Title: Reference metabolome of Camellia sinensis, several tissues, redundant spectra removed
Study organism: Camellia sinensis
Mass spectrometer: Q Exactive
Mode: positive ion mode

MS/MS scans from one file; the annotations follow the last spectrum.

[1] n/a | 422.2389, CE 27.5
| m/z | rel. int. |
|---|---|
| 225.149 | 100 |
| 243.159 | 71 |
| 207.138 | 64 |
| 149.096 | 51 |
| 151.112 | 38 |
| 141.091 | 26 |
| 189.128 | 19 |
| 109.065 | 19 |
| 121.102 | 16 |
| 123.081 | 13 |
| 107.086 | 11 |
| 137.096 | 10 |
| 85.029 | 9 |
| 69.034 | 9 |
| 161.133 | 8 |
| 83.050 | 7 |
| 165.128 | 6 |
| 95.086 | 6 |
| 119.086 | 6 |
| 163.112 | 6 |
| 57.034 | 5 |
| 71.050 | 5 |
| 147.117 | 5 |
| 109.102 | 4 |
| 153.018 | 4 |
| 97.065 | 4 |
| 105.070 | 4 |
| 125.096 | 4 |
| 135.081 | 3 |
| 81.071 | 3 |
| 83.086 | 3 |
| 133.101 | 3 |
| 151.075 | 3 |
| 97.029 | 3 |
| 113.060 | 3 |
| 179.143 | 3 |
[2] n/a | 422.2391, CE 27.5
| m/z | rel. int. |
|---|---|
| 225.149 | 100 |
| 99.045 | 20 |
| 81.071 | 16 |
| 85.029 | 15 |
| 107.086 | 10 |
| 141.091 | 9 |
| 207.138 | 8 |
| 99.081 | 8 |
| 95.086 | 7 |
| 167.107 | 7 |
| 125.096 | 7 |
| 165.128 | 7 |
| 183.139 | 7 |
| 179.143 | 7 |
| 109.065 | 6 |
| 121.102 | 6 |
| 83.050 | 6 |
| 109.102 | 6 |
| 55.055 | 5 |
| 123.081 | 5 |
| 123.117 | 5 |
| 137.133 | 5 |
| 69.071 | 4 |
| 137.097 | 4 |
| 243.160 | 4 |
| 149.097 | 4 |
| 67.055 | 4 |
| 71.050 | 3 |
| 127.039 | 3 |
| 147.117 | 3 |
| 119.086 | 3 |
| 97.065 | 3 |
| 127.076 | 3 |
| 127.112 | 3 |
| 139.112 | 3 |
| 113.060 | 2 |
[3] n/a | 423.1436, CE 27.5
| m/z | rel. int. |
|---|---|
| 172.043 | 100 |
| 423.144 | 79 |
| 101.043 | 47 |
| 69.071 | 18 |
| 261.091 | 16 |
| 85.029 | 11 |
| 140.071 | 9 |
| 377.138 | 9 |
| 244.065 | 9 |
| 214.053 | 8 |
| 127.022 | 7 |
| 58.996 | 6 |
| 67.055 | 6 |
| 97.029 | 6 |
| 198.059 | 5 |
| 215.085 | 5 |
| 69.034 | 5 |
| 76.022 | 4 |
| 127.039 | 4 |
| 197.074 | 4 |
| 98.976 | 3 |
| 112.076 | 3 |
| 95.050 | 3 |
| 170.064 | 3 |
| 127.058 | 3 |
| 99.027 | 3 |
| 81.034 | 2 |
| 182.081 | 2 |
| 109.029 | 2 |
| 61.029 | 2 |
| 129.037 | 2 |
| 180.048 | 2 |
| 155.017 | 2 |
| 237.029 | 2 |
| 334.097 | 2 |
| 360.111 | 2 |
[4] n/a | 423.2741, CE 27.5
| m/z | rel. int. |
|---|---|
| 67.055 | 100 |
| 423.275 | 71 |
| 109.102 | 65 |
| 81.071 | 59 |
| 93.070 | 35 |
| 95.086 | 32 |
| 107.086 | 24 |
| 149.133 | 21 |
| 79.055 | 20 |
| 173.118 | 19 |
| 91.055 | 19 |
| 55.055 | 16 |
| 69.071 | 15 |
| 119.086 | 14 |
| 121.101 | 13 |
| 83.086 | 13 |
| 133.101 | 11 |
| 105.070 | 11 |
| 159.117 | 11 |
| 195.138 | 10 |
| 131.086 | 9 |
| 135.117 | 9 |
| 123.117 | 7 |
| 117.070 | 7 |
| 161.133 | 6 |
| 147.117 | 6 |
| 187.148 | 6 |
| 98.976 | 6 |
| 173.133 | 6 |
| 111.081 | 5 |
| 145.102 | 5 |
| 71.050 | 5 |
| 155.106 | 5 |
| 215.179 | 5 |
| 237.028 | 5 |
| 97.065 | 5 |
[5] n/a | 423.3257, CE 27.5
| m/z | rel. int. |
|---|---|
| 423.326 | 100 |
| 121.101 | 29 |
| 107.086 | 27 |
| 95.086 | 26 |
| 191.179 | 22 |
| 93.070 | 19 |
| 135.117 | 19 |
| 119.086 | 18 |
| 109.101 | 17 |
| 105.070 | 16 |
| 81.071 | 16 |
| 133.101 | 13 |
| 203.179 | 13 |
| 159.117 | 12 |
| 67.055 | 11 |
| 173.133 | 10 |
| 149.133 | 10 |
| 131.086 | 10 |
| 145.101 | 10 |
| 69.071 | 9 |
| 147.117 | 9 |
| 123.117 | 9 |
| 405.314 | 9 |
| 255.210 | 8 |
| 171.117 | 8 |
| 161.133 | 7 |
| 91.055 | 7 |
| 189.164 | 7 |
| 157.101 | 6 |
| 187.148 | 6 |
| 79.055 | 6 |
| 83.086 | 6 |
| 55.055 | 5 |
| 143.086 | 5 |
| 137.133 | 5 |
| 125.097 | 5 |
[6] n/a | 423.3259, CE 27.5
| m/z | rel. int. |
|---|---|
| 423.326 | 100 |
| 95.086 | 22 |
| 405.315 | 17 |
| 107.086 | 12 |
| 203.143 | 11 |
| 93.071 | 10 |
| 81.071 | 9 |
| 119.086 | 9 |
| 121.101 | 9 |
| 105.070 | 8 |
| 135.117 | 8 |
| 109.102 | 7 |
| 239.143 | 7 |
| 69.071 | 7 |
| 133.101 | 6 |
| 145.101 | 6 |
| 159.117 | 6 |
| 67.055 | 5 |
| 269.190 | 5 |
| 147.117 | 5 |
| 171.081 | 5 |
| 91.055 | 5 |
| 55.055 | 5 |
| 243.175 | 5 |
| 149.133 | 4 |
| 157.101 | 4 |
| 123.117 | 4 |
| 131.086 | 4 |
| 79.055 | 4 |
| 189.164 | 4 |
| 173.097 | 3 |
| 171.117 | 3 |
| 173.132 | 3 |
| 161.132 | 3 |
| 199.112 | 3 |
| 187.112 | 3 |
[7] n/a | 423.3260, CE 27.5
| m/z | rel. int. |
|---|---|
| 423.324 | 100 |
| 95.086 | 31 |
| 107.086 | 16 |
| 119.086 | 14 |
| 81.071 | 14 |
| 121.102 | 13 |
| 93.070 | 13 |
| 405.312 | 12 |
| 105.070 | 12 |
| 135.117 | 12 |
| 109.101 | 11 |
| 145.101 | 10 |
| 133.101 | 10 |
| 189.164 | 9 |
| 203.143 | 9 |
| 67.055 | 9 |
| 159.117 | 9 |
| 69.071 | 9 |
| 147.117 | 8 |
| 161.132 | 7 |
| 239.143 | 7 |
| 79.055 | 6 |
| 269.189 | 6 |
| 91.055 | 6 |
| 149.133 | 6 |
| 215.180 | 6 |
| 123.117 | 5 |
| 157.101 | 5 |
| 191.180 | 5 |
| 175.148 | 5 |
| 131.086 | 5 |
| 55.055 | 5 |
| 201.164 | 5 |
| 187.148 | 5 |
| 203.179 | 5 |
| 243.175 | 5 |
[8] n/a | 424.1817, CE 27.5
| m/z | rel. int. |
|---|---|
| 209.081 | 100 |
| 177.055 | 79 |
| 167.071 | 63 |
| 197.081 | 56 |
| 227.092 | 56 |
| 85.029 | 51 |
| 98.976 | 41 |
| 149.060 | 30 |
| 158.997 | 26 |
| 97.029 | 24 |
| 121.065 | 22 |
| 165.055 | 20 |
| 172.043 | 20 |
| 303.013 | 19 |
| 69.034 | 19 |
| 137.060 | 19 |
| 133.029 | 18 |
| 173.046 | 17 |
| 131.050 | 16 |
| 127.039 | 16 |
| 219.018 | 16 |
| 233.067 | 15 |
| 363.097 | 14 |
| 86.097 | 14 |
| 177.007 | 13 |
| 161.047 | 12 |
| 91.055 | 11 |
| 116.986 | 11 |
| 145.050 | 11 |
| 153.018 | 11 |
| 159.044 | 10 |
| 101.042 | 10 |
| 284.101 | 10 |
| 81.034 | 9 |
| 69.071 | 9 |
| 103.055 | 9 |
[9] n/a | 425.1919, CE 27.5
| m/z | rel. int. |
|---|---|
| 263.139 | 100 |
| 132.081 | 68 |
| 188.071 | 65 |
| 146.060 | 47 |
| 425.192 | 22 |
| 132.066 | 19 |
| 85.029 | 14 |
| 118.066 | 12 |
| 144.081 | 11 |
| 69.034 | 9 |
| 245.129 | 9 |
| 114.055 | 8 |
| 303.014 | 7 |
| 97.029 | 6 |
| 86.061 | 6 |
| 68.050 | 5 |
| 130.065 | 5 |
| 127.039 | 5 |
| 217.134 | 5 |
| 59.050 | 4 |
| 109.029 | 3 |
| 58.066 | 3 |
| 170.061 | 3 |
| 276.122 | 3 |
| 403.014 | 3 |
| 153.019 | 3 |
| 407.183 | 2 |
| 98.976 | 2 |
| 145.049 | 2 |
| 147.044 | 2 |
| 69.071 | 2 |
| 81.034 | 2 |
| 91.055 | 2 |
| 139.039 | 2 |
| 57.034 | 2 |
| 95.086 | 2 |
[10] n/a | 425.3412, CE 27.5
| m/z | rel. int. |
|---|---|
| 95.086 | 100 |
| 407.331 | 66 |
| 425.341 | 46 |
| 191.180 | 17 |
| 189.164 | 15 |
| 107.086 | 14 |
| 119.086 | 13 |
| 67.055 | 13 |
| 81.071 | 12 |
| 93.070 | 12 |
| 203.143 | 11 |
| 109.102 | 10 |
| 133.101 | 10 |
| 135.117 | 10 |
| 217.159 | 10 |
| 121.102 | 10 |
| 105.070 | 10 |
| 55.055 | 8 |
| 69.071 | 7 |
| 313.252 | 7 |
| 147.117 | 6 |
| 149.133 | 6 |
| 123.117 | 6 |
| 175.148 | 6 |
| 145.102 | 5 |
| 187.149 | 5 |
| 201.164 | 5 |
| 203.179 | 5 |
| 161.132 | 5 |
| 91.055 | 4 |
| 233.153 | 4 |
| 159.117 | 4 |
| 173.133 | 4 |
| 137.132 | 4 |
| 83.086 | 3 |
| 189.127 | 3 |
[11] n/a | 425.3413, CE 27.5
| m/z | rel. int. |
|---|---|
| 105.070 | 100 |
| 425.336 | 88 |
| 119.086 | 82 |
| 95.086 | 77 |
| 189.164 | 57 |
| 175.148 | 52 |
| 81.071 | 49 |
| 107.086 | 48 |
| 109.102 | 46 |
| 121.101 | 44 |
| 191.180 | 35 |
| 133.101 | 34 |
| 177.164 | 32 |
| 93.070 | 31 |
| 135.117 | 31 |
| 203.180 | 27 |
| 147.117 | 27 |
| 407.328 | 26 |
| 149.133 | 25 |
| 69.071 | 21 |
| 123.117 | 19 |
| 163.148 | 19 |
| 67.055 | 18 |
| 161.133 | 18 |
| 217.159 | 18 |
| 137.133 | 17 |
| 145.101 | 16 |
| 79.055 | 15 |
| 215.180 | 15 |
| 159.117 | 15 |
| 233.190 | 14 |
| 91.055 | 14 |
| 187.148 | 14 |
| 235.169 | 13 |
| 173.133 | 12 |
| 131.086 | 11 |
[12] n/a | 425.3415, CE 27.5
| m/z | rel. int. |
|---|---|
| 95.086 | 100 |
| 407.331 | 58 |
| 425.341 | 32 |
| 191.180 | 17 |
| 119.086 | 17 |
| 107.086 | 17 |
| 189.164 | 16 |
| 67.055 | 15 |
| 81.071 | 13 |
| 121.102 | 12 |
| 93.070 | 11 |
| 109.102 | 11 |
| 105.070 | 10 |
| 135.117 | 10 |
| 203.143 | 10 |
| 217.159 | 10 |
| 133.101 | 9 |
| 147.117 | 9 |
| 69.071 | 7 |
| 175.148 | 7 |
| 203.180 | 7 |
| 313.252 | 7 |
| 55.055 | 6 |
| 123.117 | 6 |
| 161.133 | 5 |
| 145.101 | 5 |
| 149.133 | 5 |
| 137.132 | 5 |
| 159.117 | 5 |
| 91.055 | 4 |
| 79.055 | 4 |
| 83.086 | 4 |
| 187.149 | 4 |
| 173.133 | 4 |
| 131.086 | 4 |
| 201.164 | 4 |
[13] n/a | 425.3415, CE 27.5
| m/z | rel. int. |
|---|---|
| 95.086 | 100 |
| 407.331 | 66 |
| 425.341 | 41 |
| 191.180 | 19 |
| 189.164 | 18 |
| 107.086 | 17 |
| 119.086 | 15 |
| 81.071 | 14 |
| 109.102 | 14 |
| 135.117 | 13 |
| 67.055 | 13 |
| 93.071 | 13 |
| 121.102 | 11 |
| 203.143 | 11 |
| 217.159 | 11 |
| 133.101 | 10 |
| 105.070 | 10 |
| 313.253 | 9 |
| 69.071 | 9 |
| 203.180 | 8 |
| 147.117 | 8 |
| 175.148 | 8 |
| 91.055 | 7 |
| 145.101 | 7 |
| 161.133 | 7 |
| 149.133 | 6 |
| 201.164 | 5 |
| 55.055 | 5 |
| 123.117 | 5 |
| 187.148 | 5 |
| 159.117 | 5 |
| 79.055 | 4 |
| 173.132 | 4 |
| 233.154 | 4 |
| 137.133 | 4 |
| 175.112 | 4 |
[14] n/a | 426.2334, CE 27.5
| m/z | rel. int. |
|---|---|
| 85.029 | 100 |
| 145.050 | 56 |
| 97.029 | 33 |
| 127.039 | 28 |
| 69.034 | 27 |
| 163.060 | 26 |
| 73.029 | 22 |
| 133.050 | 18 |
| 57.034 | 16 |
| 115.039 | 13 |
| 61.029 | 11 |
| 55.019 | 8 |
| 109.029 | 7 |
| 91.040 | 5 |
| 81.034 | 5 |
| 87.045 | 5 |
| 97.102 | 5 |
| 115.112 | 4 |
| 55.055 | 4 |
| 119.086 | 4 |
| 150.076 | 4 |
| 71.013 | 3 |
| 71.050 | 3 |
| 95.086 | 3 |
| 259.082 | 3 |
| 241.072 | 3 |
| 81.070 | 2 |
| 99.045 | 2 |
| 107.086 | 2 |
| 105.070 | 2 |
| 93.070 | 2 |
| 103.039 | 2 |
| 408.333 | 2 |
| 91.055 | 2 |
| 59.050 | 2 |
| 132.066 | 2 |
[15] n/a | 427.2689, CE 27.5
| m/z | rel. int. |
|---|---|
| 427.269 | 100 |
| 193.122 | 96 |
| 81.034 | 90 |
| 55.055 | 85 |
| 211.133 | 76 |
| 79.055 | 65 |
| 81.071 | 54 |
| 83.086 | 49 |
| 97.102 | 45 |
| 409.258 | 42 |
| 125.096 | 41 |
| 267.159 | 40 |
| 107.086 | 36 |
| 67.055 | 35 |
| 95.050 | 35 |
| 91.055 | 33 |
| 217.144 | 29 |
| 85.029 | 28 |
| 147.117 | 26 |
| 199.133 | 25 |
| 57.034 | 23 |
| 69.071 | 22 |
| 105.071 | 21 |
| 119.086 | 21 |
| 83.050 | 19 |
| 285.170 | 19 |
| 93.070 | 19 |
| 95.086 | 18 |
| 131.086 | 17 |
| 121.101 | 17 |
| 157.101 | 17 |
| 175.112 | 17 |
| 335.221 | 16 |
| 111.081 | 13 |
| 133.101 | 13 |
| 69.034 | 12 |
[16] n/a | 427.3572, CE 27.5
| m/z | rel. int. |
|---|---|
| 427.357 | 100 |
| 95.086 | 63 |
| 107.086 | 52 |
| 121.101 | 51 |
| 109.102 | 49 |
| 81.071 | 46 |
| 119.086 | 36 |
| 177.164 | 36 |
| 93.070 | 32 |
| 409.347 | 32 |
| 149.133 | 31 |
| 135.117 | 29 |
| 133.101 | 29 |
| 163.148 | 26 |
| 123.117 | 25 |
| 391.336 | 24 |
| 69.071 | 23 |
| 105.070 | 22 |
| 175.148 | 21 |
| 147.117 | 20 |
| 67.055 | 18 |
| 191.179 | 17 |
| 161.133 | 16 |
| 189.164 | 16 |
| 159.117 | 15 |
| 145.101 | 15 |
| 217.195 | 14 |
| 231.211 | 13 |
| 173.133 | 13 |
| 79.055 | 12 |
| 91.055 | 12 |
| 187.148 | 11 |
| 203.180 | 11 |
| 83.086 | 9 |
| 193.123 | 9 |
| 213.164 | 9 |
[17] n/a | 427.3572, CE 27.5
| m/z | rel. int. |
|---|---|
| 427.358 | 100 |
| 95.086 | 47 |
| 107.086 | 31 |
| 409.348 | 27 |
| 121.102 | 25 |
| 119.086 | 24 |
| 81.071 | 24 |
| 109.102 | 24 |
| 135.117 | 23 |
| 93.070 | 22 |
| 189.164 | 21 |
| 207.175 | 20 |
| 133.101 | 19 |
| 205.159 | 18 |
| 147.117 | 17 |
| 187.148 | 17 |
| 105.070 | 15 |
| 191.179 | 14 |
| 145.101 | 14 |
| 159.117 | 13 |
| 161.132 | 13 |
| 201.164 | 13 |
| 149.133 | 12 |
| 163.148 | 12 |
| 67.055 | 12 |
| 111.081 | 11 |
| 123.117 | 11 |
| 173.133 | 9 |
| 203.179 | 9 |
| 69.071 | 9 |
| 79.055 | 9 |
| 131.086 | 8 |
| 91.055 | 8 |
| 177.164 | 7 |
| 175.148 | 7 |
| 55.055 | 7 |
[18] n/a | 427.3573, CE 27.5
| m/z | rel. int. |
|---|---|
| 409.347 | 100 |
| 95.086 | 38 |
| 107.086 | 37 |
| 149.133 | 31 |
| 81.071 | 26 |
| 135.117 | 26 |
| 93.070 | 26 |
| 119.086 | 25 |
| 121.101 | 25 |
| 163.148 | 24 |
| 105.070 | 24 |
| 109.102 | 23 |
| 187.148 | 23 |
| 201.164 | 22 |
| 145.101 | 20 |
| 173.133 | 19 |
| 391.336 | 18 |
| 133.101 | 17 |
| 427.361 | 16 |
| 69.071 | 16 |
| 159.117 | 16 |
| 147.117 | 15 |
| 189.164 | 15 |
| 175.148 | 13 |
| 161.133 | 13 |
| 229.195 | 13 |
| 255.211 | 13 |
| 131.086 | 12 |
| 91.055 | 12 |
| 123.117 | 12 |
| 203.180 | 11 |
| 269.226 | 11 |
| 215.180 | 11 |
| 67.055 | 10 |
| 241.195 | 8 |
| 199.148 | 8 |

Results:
1 (422.2389): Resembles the [M+NH4]+ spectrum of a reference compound (CC(=O)CCC1=C(C)C(OC2OC(CO)C(O)C(O)C2O)C(O)CC1(C)C, m/z 406.2435); the precursor differs by +O. (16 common, 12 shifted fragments) Ion C19H36NO9+, neutral C19H32O9. The link is tentative.
Annotated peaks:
243.159: C13H23O4+
225.149: C13H21O3+
207.138: C13H19O2+
189.128: C13H17O+
179.143: C12H19O+
165.128: C11H17O+
163.112: C11H15O+
151.112: C10H15O+
151.075: C9H11O2+
149.096: C10H13O+
147.117: C11H15+
137.096: C9H13O+
135.081: C9H11O+
133.101: C10H13+
125.096: C8H13O+
123.081: C8H11O+
121.102: C9H13+
119.086: C9H11+
113.060: C6H9O2+
109.102: C8H13+
109.065: C7H9O+
107.086: C8H11+
105.070: C8H9+
97.065: C6H9O+
97.029: C5H5O2+
95.086: C7H11+
85.029: C4H5O2+
83.050: C5H7O+
81.071: C6H9+
71.050: C4H7O+
69.034: C4H5O+
57.034: C3H5O+
2 (422.2391): C19H36NO9+; most likely C19H32O9 as [M+NH4]+. No structure assigned.
Annotated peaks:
243.160: C13H23O4+
225.149: C13H21O3+
207.138: C13H19O2+
183.139: C11H19O2+
179.143: C12H19O+
167.107: C10H15O2+
165.128: C11H17O+
149.097: C10H13O+
141.091: C8H13O2+
137.133: C10H17+
137.097: C9H13O+
125.096: C8H13O+
123.117: C9H15+
123.081: C8H11O+
121.102: C9H13+
109.102: C8H13+
109.065: C7H9O+
107.086: C8H11+
99.081: C6H11O+
99.045: C5H7O2+
95.086: C7H11+
85.029: C4H5O2+
83.050: C5H7O+
81.071: C6H9+
69.071: C5H9+
55.055: C4H7+
3 (423.1436): C16H27N2O9S+; most likely C16H26N2O9S as [M+H]+. No structure assigned.
Annotated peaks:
423.144: C16H27N2O9S+ (precursor)
377.138: C15H25N2O7S+ (loss of CH2O2)
261.091: C10H17N2O4S+
244.065: C10H14NO4S+
215.085: C9H15N2O2S+
214.053: C9H12NO3S+
198.059: C9H12NO2S+
172.043: C7H10NO2S+
140.071: C7H10NO2+
127.022: C6H7OS+
101.043: C5H9S+
97.029: C5H5O2+
85.029: C4H5O2+
69.071: C5H9+
69.034: C4H5O+
67.055: C5H7+
58.996: C2H3S+
4 (423.2741): Composition C24H39O6+; not identified further.
Annotated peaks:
423.275: C24H39O6+ (precursor)
215.179: C16H23+
195.138: C12H19O2+
187.148: C14H19+
173.133: C13H17+
173.118: C9H17O3+
161.133: C12H17+
159.117: C12H15+
155.106: C9H15O2+
149.133: C11H17+
147.117: C11H15+
145.102: C11H13+
135.117: C10H15+
133.101: C10H13+
131.086: C10H11+
123.117: C9H15+
121.101: C9H13+
119.086: C9H11+
117.070: C9H9+
111.081: C7H11O+
109.102: C8H13+
107.086: C8H11+
105.070: C8H9+
97.065: C6H9O+
95.086: C7H11+
93.070: C7H9+
91.055: C7H7+
83.086: C6H11+
81.071: C6H9+
79.055: C6H7+
71.050: C4H7O+
69.071: C5H9+
67.055: C5H7+
55.055: C4H7+
5 (423.3257): Composition C29H43O2+; not identified further. Class: Prenol lipids.
Annotated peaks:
423.326: C29H43O2+ (precursor)
255.210: C19H27+
203.179: C15H23+
191.179: C14H23+
189.164: C14H21+
187.148: C14H19+
173.133: C13H17+
171.117: C13H15+
161.133: C12H17+
159.117: C12H15+
157.101: C12H13+
149.133: C11H17+
147.117: C11H15+
145.101: C11H13+
143.086: C11H11+
137.133: C10H17+
135.117: C10H15+
133.101: C10H13+
131.086: C10H11+
125.097: C8H13O+
123.117: C9H15+
121.101: C9H13+
119.086: C9H11+
109.101: C8H13+
107.086: C8H11+
105.070: C8H9+
95.086: C7H11+
93.070: C7H9+
91.055: C7H7+
83.086: C6H11+
81.071: C6H9+
79.055: C6H7+
69.071: C5H9+
67.055: C5H7+
55.055: C4H7+
6 (423.3259): Composition C29H43O2+; not identified further.
Annotated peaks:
423.326: C29H43O2+ (precursor)
405.315: C29H41O+ (loss of H2O)
269.190: C19H25O+
243.175: C17H23O+
239.143: C17H19O+
203.143: C14H19O+
199.112: C14H15O+
189.164: C14H21+
187.112: C13H15O+
173.132: C13H17+
173.097: C12H13O+
171.117: C13H15+
171.081: C12H11O+
161.132: C12H17+
159.117: C12H15+
157.101: C12H13+
149.133: C11H17+
147.117: C11H15+
145.101: C11H13+
135.117: C10H15+
133.101: C10H13+
131.086: C10H11+
123.117: C9H15+
121.101: C9H13+
119.086: C9H11+
109.102: C8H13+
107.086: C8H11+
105.070: C8H9+
95.086: C7H11+
93.071: C7H9+
91.055: C7H7+
81.071: C6H9+
79.055: C6H7+
69.071: C5H9+
67.055: C5H7+
55.055: C4H7+
7 (423.3260): No confident match or formula.
8 (424.1817): C17H30NO11+; most likely C17H26O11 as [M+NH4]+. No structure assigned.
Annotated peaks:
233.067: C9H13O7+
227.092: C11H15O5+
209.081: C11H13O4+
197.081: C10H13O4+
177.055: C10H9O3+
167.071: C9H11O3+
165.055: C9H9O3+
161.047: C9H7NO2+•
159.044: C10H7O2+
153.018: C7H5O4+
149.060: C9H9O2+
145.050: C6H9O4+
137.060: C8H9O2+
133.029: C8H5O2+
131.050: C9H7O+
127.039: C6H7O3+
121.065: C8H9O+
103.055: C8H7+
97.029: C5H5O2+
91.055: C7H7+
85.029: C4H5O2+
81.034: C5H5O+
69.071: C5H9+
69.034: C4H5O+
9 (425.1919): C20H29N2O8+; most likely C20H28N2O8 as [M+H]+. No structure assigned.
Ranked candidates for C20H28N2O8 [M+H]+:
0.08 CC(CNC(Cc1c[nH]c2ccccc12)C(=O)O)OC1OC(CO)C(O)C(O)C1O (in silico)
0.05 CC(COC1OC(CO)C(O)C(O)C1O)NC(Cc1c[nH]c2ccccc12)C(=O)O (in silico)
0.87 none of these
Annotated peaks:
425.192: C20H29N2O8+ (precursor)
263.139: C14H19N2O3+
245.129: C14H17N2O2+
217.134: C13H17N2O+
188.071: C11H10NO2+
146.060: C9H8NO+
144.081: C10H10N+
132.081: C9H10N+
132.066: C5H10NO3+
130.065: C9H8N+
127.039: C6H7O3+
118.066: C8H8N+
114.055: C5H8NO2+
97.029: C5H5O2+
86.061: C4H8NO+
85.029: C4H5O2+
69.034: C4H5O+
68.050: C4H6N+
10 (425.3412): Composition C29H45O2+; not identified further.
Annotated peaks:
425.341: C29H45O2+ (precursor)
407.331: C29H43O+ (loss of H2O)
313.252: C22H33O+
233.153: C15H21O2+
217.159: C15H21O+
203.179: C15H23+
203.143: C14H19O+
201.164: C15H21+
191.180: C14H23+
189.164: C14H21+
187.149: C14H19+
175.148: C13H19+
161.132: C12H17+
159.117: C12H15+
149.133: C11H17+
147.117: C11H15+
145.102: C11H13+
135.117: C10H15+
133.101: C10H13+
123.117: C9H15+
121.102: C9H13+
119.086: C9H11+
109.102: C8H13+
107.086: C8H11+
105.070: C8H9+
95.086: C7H11+
93.070: C7H9+
91.055: C7H7+
81.071: C6H9+
69.071: C5H9+
67.055: C5H7+
55.055: C4H7+
11 (425.3413): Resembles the [M+H-H2O]+ spectrum of Ursolic acid (CC1CCC2(C(=O)O)CCC3(C)C(=CCC4C5(C)CCC(O)C(C)(C)C5CCC43C)C2C1C, m/z 439.3571); the precursor differs by -CH2. 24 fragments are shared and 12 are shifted. Ion formula C29H45O2+. The scaffold is a hypothesis.
Annotated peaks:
235.169: C15H23O2+
215.180: C16H23+
203.180: C15H23+
191.180: C14H23+
189.164: C14H21+
187.148: C14H19+
177.164: C13H21+
175.148: C13H19+
173.133: C13H17+
163.148: C12H19+
161.133: C12H17+
159.117: C12H15+
149.133: C11H17+
147.117: C11H15+
145.101: C11H13+
137.133: C10H17+
135.117: C10H15+
133.101: C10H13+
131.086: C10H11+
123.117: C9H15+
121.101: C9H13+
119.086: C9H11+
109.102: C8H13+
107.086: C8H11+
105.070: C8H9+
95.086: C7H11+
93.070: C7H9+
91.055: C7H7+
81.071: C6H9+
79.055: C6H7+
69.071: C5H9+
67.055: C5H7+
12 (425.3415): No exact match. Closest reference: a known compound, CC(=CCCC(C)C1CCC2(C)C3=CCC4C(C)(C)C(=O)CCC4(C)C3CCC12C)C(=O)O ([M+H]+ 455.3520), shifted by -30.0106 (-CH2O). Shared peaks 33, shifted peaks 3. Ion C29H45O2+, neutral C29H44O2. The scaffold is a hypothesis.
Annotated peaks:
425.341: C29H45O2+ (precursor)
407.331: C29H43O+ (loss of H2O)
217.159: C15H21O+
203.180: C15H23+
201.164: C15H21+
189.164: C14H21+
187.149: C14H19+
175.148: C13H19+
173.133: C13H17+
161.133: C12H17+
159.117: C12H15+
149.133: C11H17+
147.117: C11H15+
145.101: C11H13+
137.132: C10H17+
135.117: C10H15+
133.101: C10H13+
131.086: C10H11+
123.117: C9H15+
121.102: C9H13+
119.086: C9H11+
109.102: C8H13+
107.086: C8H11+
105.070: C8H9+
95.086: C7H11+
93.070: C7H9+
91.055: C7H7+
83.086: C6H11+
81.071: C6H9+
79.055: C6H7+
69.071: C5H9+
67.055: C5H7+
55.055: C4H7+
13 (425.3415): Composition C29H45O2+; not identified further.
Annotated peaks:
425.341: C29H45O2+ (precursor)
407.331: C29H43O+ (loss of H2O)
313.253: C22H33O+
217.159: C15H21O+
203.180: C15H23+
203.143: C14H19O+
201.164: C15H21+
191.180: C14H23+
189.164: C14H21+
187.148: C14H19+
175.148: C13H19+
173.132: C13H17+
161.133: C12H17+
159.117: C12H15+
149.133: C11H17+
147.117: C11H15+
145.101: C11H13+
135.117: C10H15+
133.101: C10H13+
123.117: C9H15+
121.102: C9H13+
119.086: C9H11+
109.102: C8H13+
107.086: C8H11+
105.070: C8H9+
95.086: C7H11+
93.071: C7H9+
91.055: C7H7+
81.071: C6H9+
79.055: C6H7+
69.071: C5H9+
67.055: C5H7+
55.055: C4H7+
14 (426.2334): C18H36NO10+; most likely C18H32O10 as [M+NH4]+. No structure assigned. Class: Fatty Acyls.
Ranked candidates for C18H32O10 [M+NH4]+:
0.10 CCCC=CCCOC1OC(COC2OCC(O)C(O)C2O)C(O)C(O)C1O (in silico)
0.03 C=CC(CCCC)OC1OC(COC2OCC(O)C(O)C2O)C(O)C(O)C1O (in silico)
0.87 none of these
Annotated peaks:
163.060: C6H11O5+
145.050: C6H9O4+
133.050: C5H9O4+
127.039: C6H7O3+
115.112: C7H15O+
115.039: C5H7O3+
109.029: C6H5O2+
97.102: C7H13+
97.029: C5H5O2+
91.040: C3H7O3+
87.045: C4H7O2+
85.029: C4H5O2+
81.034: C5H5O+
73.029: C3H5O2+
69.034: C4H5O+
61.029: C2H5O2+
57.034: C3H5O+
55.019: C3H3O+
15 (427.2689): Composition C23H39O7+; not identified further.
Annotated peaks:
427.269: C23H39O7+ (precursor)
409.258: C23H37O6+ (loss of H2O)
335.221: C20H31O4+ (loss of C3H8O3)
285.170: C15H25O5+
267.159: C15H23O4+
217.144: C11H21O4+
211.133: C12H19O3+
199.133: C11H19O3+
193.122: C12H17O2+
175.112: C12H15O+
157.101: C12H13+
147.117: C11H15+
133.101: C10H13+
131.086: C10H11+
125.096: C8H13O+
121.101: C9H13+
119.086: C9H11+
111.081: C7H11O+
107.086: C8H11+
105.071: C8H9+
97.102: C7H13+
95.086: C7H11+
95.050: C6H7O+
93.070: C7H9+
91.055: C7H7+
85.029: C4H5O2+
83.086: C6H11+
83.050: C5H7O+
81.071: C6H9+
81.034: C5H5O+
79.055: C6H7+
69.071: C5H9+
69.034: C4H5O+
67.055: C5H7+
57.034: C3H5O+
55.055: C4H7+
16 (427.3572): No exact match. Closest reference: Allobetulin, CC1(C)CCC23CCC4(C)C(CCC5C6(C)CCC(O)C(C)(C)C6CCC54C)C2C1OC3 ([M+H]+ 443.3884), shifted by -16.0313 (-CH4). (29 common, 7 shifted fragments) Likely C29H46O2, observed as [M+H]+. The formula is firmer than the structure.
Annotated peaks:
427.357: C29H47O2+ (precursor)
409.347: C29H45O+ (loss of H2O)
391.336: C29H43+ (loss of 2 H2O)
231.211: C17H27+
217.195: C16H25+
203.180: C15H23+
191.179: C14H23+
189.164: C14H21+
187.148: C14H19+
177.164: C13H21+
175.148: C13H19+
173.133: C13H17+
163.148: C12H19+
161.133: C12H17+
159.117: C12H15+
149.133: C11H17+
147.117: C11H15+
145.101: C11H13+
135.117: C10H15+
133.101: C10H13+
123.117: C9H15+
121.101: C9H13+
119.086: C9H11+
109.102: C8H13+
107.086: C8H11+
105.070: C8H9+
95.086: C7H11+
93.070: C7H9+
91.055: C7H7+
83.086: C6H11+
81.071: C6H9+
79.055: C6H7+
69.071: C5H9+
67.055: C5H7+
17 (427.3572): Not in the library, but it fragments like a known compound (CC(=CCCC(C)C1CCC2(C)C3=CCC4C(C)(C)C(=O)CCC4(C)C3CCC12C)C(=O)O) offset by -27.9949 = -CO. 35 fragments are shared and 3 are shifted. Likely C29H46O2, observed as [M+H]+.
Annotated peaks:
427.358: C29H47O2+ (precursor)
409.348: C29H45O+ (loss of H2O)
207.175: C14H23O+
205.159: C14H21O+
203.179: C15H23+
201.164: C15H21+
189.164: C14H21+
187.148: C14H19+
177.164: C13H21+
175.148: C13H19+
173.133: C13H17+
163.148: C12H19+
161.132: C12H17+
159.117: C12H15+
149.133: C11H17+
147.117: C11H15+
145.101: C11H13+
135.117: C10H15+
133.101: C10H13+
131.086: C10H11+
123.117: C9H15+
121.102: C9H13+
119.086: C9H11+
111.081: C7H11O+
109.102: C8H13+
107.086: C8H11+
105.070: C8H9+
95.086: C7H11+
93.070: C7H9+
91.055: C7H7+
81.071: C6H9+
79.055: C6H7+
69.071: C5H9+
67.055: C5H7+
55.055: C4H7+
18 (427.3573): Composition C29H47O2+; not identified further.
Annotated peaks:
427.361: C29H47O2+ (precursor)
409.347: C29H45O+ (loss of H2O)
391.336: C29H43+ (loss of 2 H2O)
269.226: C20H29+
255.211: C19H27+
241.195: C18H25+
229.195: C17H25+
215.180: C16H23+
203.180: C15H23+
201.164: C15H21+
199.148: C15H19+
189.164: C14H21+
187.148: C14H19+
175.148: C13H19+
173.133: C13H17+
163.148: C12H19+
161.133: C12H17+
159.117: C12H15+
149.133: C11H17+
147.117: C11H15+
145.101: C11H13+
135.117: C10H15+
133.101: C10H13+
131.086: C10H11+
123.117: C9H15+
121.101: C9H13+
119.086: C9H11+
109.102: C8H13+
107.086: C8H11+
105.070: C8H9+
95.086: C7H11+
93.070: C7H9+
91.055: C7H7+
81.071: C6H9+
69.071: C5H9+
67.055: C5H7+
